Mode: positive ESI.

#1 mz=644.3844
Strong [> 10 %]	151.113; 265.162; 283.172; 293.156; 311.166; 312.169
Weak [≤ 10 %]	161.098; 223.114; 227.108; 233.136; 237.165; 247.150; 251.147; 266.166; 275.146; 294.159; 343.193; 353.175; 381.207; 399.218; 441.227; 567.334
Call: Composition C36H54NO9+; not identified further. RT = 712 s.
Peak assignments: m/z 567.334 C34H47O7+ loss of C2H7NO2; m/z 441.227 C26H33O6+; m/z 399.218 C24H31O5+; m/z 353.175 C22H25O4+; m/z 265.162 C12H25O6+; m/z 251.147 C11H23O6+; m/z 247.150 C19H19+; m/z 237.165 C18H21+; m/z 233.136 C11H21O5+; m/z 227.108 C15H15O2+; m/z 151.113 C10H15O+

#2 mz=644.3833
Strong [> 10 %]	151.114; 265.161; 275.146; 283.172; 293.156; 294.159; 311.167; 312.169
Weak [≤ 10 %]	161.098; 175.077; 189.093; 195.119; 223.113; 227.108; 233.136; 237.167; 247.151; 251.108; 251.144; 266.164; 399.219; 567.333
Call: C36H54NO9+; most likely C36H50O9 as [M+NH4]+. No structure assigned. Class: Prenol lipids. RT = 714 s.
Peak assignments: m/z 399.219 C24H31O5+; m/z 275.146 C13H23O6+; m/z 251.144 C18H19O+; m/z 251.108 C17H15O2+; m/z 247.151 C12H23O5+; m/z 237.167 C11H25O5+; m/z 233.136 C11H21O5+; m/z 223.113 C16H15O+; m/z 175.077 C11H11O2+

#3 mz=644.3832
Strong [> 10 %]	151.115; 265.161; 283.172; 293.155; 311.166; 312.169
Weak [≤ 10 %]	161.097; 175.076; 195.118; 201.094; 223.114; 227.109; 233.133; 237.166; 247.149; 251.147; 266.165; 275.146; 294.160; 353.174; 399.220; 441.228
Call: Composition C36H54NO9+; not identified further. Class: Prenol lipids. RT = 715 s.
Peak assignments: m/z 441.228 C26H33O6+; m/z 399.220 C24H31O5+; m/z 353.174 C22H25O4+; m/z 251.147 C11H23O6+; m/z 247.149 C19H19+; m/z 237.166 C11H25O5+; m/z 233.133 C18H17+; m/z 227.109 C15H15O2+; m/z 195.118 C15H15+; m/z 161.097 C11H13O+

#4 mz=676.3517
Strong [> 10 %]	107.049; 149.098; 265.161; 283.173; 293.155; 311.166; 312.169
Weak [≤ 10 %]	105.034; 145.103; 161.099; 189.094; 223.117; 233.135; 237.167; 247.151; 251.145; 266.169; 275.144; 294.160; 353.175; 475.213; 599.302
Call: Composition C39H50NO9+; not identified further. RT = 717 s.
Peak assignments: m/z 599.302 C37H43O7+ loss of C2H7NO2; m/z 475.213 C29H31O6+; m/z 283.173 C12H27O7+; m/z 275.144 C20H19O+; m/z 251.145 C18H19O+; m/z 247.151 C12H23O5+; m/z 237.167 C11H25O5+; m/z 107.049 C7H7O+

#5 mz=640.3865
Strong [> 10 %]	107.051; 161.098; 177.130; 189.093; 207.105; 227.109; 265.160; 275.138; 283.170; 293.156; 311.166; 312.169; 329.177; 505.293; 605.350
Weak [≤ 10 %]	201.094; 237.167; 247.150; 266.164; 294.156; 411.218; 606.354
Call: Composition C37H54NO8+; not identified further. RT = 721 s.
Peak assignments: m/z 605.350 C37H49O7+ loss of H2O + NH3; m/z 505.293 C32H41O5+; m/z 411.218 C25H31O5+; m/z 294.156 C12H24NO7+; m/z 283.170 C19H23O2+; m/z 265.160 C19H21O+; m/z 247.150 C19H19+; m/z 237.167 C11H25O5+; m/z 107.051 C7H7O+

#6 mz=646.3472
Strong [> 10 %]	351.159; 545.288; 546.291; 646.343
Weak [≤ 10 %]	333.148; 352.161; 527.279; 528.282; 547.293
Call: No confident match or formula. RT = 723 s

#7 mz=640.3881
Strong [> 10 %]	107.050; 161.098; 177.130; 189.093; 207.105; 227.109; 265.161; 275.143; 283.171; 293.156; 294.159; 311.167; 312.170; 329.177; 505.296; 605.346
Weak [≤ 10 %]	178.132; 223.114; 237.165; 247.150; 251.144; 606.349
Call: Composition C37H54NO8+; not identified further. RT = 724 s.
Peak assignments: m/z 605.346 C37H49O7+ loss of H2O + NH3; m/z 505.296 C32H41O5+; m/z 283.171 C19H23O2+; m/z 275.143 C20H19O+; m/z 251.144 C18H19O+; m/z 247.150 C19H19+; m/z 237.165 C18H21+; m/z 227.109 C8H19O7+; m/z 223.114 C16H15O+; m/z 107.050 C7H7O+

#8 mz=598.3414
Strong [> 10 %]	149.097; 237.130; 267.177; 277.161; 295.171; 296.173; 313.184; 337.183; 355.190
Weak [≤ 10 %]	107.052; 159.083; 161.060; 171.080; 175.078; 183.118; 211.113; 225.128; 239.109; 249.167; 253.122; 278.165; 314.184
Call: C34H48NO8+; most likely C34H44O8 as [M+NH4]+. No structure assigned. RT = 725 s.
Peak assignments: m/z 355.190 C22H27O4+; m/z 313.184 C13H29O8+; m/z 267.177 C12H27O6+; m/z 253.122 C17H17O2+; m/z 249.167 C12H25O5+; m/z 239.109 C9H19O7+; m/z 237.130 C17H17O+; m/z 225.128 C16H17O+; m/z 211.113 C15H15O+; m/z 183.118 C14H15+; m/z 171.080 C12H11O+; m/z 161.060 C10H9O2+; m/z 149.097 C10H13O+

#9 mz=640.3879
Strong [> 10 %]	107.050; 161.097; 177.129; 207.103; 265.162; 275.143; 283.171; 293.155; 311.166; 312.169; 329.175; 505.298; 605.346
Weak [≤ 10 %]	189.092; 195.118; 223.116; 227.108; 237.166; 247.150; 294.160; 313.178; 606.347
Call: Composition C37H54NO8+; not identified further. RT = 726 s.
Peak assignments: m/z 605.346 C37H49O7+ loss of H2O + NH3; m/z 505.298 C32H41O5+; m/z 329.175 C20H25O4+; m/z 313.178 C20H25O3+; m/z 283.171 C19H23O2+; m/z 275.143 C20H19O+; m/z 265.162 C12H25O6+; m/z 247.150 C19H19+; m/z 237.166 C11H25O5+; m/z 227.108 C15H15O2+; m/z 223.116 C9H19O6+; m/z 207.103 C12H15O3+; m/z 195.118 C15H15+; m/z 189.092 C12H13O2+; m/z 161.097 C11H13O+; m/z 107.050 C7H7O+

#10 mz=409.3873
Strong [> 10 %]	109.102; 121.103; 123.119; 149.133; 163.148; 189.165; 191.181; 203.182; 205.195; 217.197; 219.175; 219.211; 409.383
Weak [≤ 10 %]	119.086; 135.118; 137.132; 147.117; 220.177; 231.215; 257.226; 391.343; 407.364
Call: Composition C30H49+; not identified further. RT = 756 s.
Peak assignments: m/z 409.383 C30H49+ precursor; m/z 257.226 C19H29+; m/z 219.211 C16H27+; m/z 217.197 C16H25+; m/z 205.195 C15H25+; m/z 191.181 C14H23+; m/z 189.165 C14H21+; m/z 163.148 C12H19+; m/z 149.133 C11H17+; m/z 147.117 C11H15+; m/z 137.132 C10H17+; m/z 135.118 C10H15+; m/z 119.086 C9H11+; m/z 109.102 C8H13+

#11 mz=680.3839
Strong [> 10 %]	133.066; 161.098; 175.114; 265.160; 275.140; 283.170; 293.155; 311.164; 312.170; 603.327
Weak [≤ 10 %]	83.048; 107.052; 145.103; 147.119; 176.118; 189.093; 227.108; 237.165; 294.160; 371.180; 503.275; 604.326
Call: C39H54NO9+; most likely C39H50O9 as [M+NH4]+. No structure assigned. Class: Prenol lipids. RT = 762 s.
Peak assignments: m/z 604.326 C36H46NO7+ loss of C3H8O2; m/z 603.327 C37H47O7+ loss of C2H7NO2; m/z 503.275 C32H39O5+; m/z 311.164 C20H23O3+; m/z 293.155 C20H21O2+; m/z 283.170 C19H23O2+; m/z 275.140 C20H19O+; m/z 265.160 C19H21O+; m/z 237.165 C18H21+; m/z 227.108 C15H15O2+; m/z 133.066 C9H9O+; m/z 83.048 C5H7O+

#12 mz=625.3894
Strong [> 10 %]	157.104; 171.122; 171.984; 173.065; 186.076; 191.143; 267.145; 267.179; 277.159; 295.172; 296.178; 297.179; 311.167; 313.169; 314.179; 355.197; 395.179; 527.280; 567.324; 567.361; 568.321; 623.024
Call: Not annotated. RT = 767 s

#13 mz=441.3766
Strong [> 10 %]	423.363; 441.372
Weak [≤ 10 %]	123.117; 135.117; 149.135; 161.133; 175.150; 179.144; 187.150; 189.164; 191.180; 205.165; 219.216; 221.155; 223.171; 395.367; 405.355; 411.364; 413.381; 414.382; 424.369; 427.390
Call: Composition C30H49O2+; not identified further. RT = 781 s.
Peak assignments: m/z 441.372 C30H49O2+ precursor; m/z 423.363 C30H47O+ loss of H2O; m/z 413.381 C29H49O+ loss of CO; m/z 411.364 C29H47O+ loss of CH2O; m/z 405.355 C30H45+ loss of 2 H2O; m/z 395.367 C29H47+ loss of CH2O2; m/z 223.171 C14H23O2+; m/z 221.155 C14H21O2+; m/z 191.180 C14H23+; m/z 189.164 C14H21+; m/z 187.150 C14H19+; m/z 179.144 C12H19O+; m/z 175.150 C13H19+; m/z 161.133 C12H17+; m/z 135.117 C10H15+; m/z 123.117 C9H15+

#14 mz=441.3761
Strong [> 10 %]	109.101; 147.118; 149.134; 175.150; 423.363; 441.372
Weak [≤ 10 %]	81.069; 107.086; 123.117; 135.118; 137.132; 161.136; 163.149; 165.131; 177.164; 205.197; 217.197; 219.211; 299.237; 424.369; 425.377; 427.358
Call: Composition C30H49O2+; not identified further. RT = 793 s.
Peak assignments: m/z 441.372 C30H49O2+ precursor; m/z 427.358 C29H47O2+ loss of CH2; m/z 423.363 C30H47O+ loss of H2O; m/z 299.237 C21H31O+; m/z 219.211 C16H27+; m/z 217.197 C16H25+; m/z 205.197 C15H25+; m/z 177.164 C13H21+; m/z 163.149 C12H19+; m/z 147.118 C11H15+; m/z 137.132 C10H17+; m/z 135.118 C10H15+; m/z 123.117 C9H15+; m/z 109.101 C8H13+; m/z 107.086 C8H11+; m/z 81.069 C6H9+

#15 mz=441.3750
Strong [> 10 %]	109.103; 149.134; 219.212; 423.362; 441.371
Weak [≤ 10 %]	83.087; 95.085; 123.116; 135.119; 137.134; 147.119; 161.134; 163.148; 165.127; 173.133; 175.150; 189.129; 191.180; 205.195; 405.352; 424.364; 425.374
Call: Composition C30H49O2+; not identified further. RT = 794 s.
Peak assignments: m/z 441.371 C30H49O2+ precursor; m/z 423.362 C30H47O+ loss of H2O; m/z 405.352 C30H45+ loss of 2 H2O; m/z 219.212 C16H27+; m/z 205.195 C15H25+; m/z 191.180 C14H23+; m/z 173.133 C13H17+; m/z 165.127 C11H17O+; m/z 163.148 C12H19+; m/z 149.134 C11H17+; m/z 137.134 C10H17+; m/z 123.116 C9H15+; m/z 109.103 C8H13+; m/z 95.085 C7H11+; m/z 83.087 C6H11+

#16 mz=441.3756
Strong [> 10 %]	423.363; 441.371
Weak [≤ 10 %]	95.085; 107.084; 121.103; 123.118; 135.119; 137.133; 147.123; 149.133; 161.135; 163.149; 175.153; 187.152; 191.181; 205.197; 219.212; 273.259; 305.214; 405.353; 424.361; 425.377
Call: Composition C30H49O2+; not identified further. RT = 795 s.
Peak assignments: m/z 423.363 C30H47O+ loss of H2O; m/z 405.353 C30H45+ loss of 2 H2O; m/z 273.259 C20H33+; m/z 219.212 C16H27+; m/z 205.197 C15H25+; m/z 163.149 C12H19+; m/z 149.133 C11H17+; m/z 137.133 C10H17+; m/z 123.118 C9H15+; m/z 121.103 C9H13+; m/z 107.084 C8H11+; m/z 95.085 C7H11+

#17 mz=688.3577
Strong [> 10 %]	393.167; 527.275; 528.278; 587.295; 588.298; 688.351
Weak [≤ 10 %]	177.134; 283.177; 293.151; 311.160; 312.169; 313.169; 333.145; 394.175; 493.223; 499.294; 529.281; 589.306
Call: No confident match or formula. RT = 795 s

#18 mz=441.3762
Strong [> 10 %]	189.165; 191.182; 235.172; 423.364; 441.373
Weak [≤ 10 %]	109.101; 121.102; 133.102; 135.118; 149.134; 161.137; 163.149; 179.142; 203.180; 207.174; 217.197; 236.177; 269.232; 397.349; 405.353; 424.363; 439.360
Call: C30H49O2+; most likely C30H48O2 as [M+H]+. No structure assigned. RT = 817 s.
Peak assignments: m/z 441.373 C30H49O2+ precursor; m/z 423.364 C30H47O+ loss of H2O; m/z 405.353 C30H45+ loss of 2 H2O; m/z 397.349 C28H45O+ loss of C2H4O; m/z 207.174 C14H23O+; m/z 203.180 C15H23+; m/z 189.165 C14H21+; m/z 179.142 C12H19O+; m/z 163.149 C12H19+; m/z 149.134 C11H17+; m/z 135.118 C10H15+; m/z 133.102 C10H13+; m/z 121.102 C9H13+; m/z 109.101 C8H13+

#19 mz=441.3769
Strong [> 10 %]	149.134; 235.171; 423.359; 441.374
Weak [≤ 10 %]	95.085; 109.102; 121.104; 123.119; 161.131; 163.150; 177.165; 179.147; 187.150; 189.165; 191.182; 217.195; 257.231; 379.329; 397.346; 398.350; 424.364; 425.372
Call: C30H49O2+; most likely C30H48O2 as [M+H]+. No structure assigned. Class: Prenol lipids. RT = 819 s.
Peak assignments: m/z 441.374 C30H49O2+ precursor; m/z 423.359 C30H47O+ loss of H2O; m/z 397.346 C28H45O+ loss of C2H4O; m/z 235.171 C15H23O2+; m/z 217.195 C16H25+; m/z 189.165 C14H21+; m/z 177.165 C13H21+; m/z 161.131 C12H17+; m/z 149.134 C11H17+; m/z 109.102 C8H13+; m/z 95.085 C7H11+

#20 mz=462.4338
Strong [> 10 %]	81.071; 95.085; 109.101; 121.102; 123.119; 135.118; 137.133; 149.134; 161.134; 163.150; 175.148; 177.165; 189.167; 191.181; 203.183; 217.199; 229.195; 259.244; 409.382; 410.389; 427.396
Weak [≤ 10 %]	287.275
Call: C30H56NO2+; most likely C30H52O2 as [M+NH4]+. No structure assigned. RT = 826 s.
Peak assignments: m/z 427.396 C30H51O+ loss of H2O + NH3; m/z 409.382 C30H49+ loss of 2 H2O + NH3; m/z 287.275 C21H35+; m/z 259.244 C19H31+; m/z 229.195 C17H25+; m/z 191.181 C14H23+; m/z 177.165 C13H21+; m/z 175.148 C13H19+; m/z 149.134 C11H17+; m/z 137.133 C10H17+; m/z 135.118 C10H15+; m/z 121.102 C9H13+; m/z 109.101 C8H13+; m/z 95.085 C7H11+; m/z 81.071 C6H9+

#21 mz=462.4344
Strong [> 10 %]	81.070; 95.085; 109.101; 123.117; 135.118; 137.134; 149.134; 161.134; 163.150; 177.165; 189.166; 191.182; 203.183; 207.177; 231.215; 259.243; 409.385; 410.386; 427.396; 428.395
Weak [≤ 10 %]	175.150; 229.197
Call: C30H56NO2+; most likely C30H52O2 as [M+NH4]+. No structure assigned. RT = 828 s.
Peak assignments: m/z 427.396 C30H51O+ loss of H2O + NH3; m/z 409.385 C30H49+ loss of 2 H2O + NH3; m/z 259.243 C19H31+; m/z 229.197 C17H25+; m/z 177.165 C13H21+; m/z 163.150 C12H19+; m/z 149.134 C11H17+; m/z 135.118 C10H15+; m/z 123.117 C9H15+; m/z 109.101 C8H13+; m/z 95.085 C7H11+; m/z 81.070 C6H9+

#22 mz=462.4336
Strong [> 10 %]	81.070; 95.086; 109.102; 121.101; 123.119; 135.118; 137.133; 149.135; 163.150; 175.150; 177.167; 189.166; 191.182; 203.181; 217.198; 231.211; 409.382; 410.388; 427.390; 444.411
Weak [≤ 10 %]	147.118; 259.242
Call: C30H56NO2+; most likely C30H52O2 as [M+NH4]+. No structure assigned. RT = 829 s.
Peak assignments: m/z 427.390 C30H51O+ loss of H2O + NH3; m/z 409.382 C30H49+ loss of 2 H2O + NH3; m/z 259.242 C19H31+; m/z 231.211 C17H27+; m/z 203.181 C15H23+; m/z 175.150 C13H19+; m/z 163.150 C12H19+; m/z 147.118 C11H15+; m/z 137.133 C10H17+; m/z 135.118 C10H15+; m/z 121.101 C9H13+; m/z 109.102 C8H13+; m/z 95.086 C7H11+; m/z 81.070 C6H9+

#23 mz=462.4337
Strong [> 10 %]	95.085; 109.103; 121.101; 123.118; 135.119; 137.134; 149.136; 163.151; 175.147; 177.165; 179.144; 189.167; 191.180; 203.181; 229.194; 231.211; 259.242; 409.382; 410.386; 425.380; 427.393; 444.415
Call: C30H56NO2+; most likely C30H52O2 as [M+NH4]+. No structure assigned. RT = 830 s.
Peak assignments: m/z 444.415 C30H54NO+ loss of H2O; m/z 427.393 C30H51O+ loss of H2O + NH3; m/z 409.382 C30H49+ loss of 2 H2O + NH3; m/z 259.242 C19H31+; m/z 231.211 C17H27+; m/z 229.194 C17H25+; m/z 191.180 C14H23+; m/z 179.144 C12H19O+; m/z 177.165 C13H21+; m/z 175.147 C13H19+; m/z 137.134 C10H17+; m/z 123.118 C9H15+; m/z 121.101 C9H13+; m/z 95.085 C7H11+

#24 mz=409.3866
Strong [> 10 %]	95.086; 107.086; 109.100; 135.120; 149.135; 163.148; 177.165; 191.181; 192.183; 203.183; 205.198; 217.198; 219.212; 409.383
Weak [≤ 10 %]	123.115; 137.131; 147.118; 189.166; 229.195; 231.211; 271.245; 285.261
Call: Composition C30H49+; not identified further. Possibly formed in the source. RT = 840 s.
Peak assignments: m/z 409.383 C30H49+ precursor; m/z 231.211 C17H27+; m/z 229.195 C17H25+; m/z 219.212 C16H27+; m/z 191.181 C14H23+; m/z 177.165 C13H21+; m/z 163.148 C12H19+; m/z 147.118 C11H15+; m/z 137.131 C10H17+; m/z 123.115 C9H15+; m/z 109.100 C8H13+; m/z 107.086 C8H11+; m/z 95.086 C7H11+

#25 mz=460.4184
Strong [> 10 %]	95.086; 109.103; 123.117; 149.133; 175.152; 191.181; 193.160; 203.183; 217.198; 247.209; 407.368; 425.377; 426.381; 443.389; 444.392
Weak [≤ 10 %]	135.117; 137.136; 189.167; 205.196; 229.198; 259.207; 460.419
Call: C30H54NO2+; most likely C30H50O2 as [M+NH4]+. No structure assigned. RT = 845 s.
Peak assignments: m/z 460.419 C30H54NO2+ precursor; m/z 443.389 C30H51O2+ loss of NH3; m/z 425.377 C30H49O+ loss of H2O + NH3; m/z 407.368 C30H47+ loss of 2 H2O + NH3; m/z 259.207 C18H27O+; m/z 205.196 C15H25+; m/z 193.160 C13H21O+; m/z 191.181 C14H23+; m/z 149.133 C11H17+; m/z 135.117 C10H15+; m/z 123.117 C9H15+; m/z 95.086 C7H11+

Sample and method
Mass spectrometer: Maxis II q-TOF
Study design: Untargeted LC-MS/MS profiling of various Euphorbia species and plant parts (stems, trunks, pools) with QC and solvent blank runs. The design compares species, with no intervention.
Preparation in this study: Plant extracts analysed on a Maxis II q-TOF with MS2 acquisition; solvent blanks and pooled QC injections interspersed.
Run details: run type: pooled QC
Project: Various plant parts
Keywords: Euphorbia, LC-MS
MassIVE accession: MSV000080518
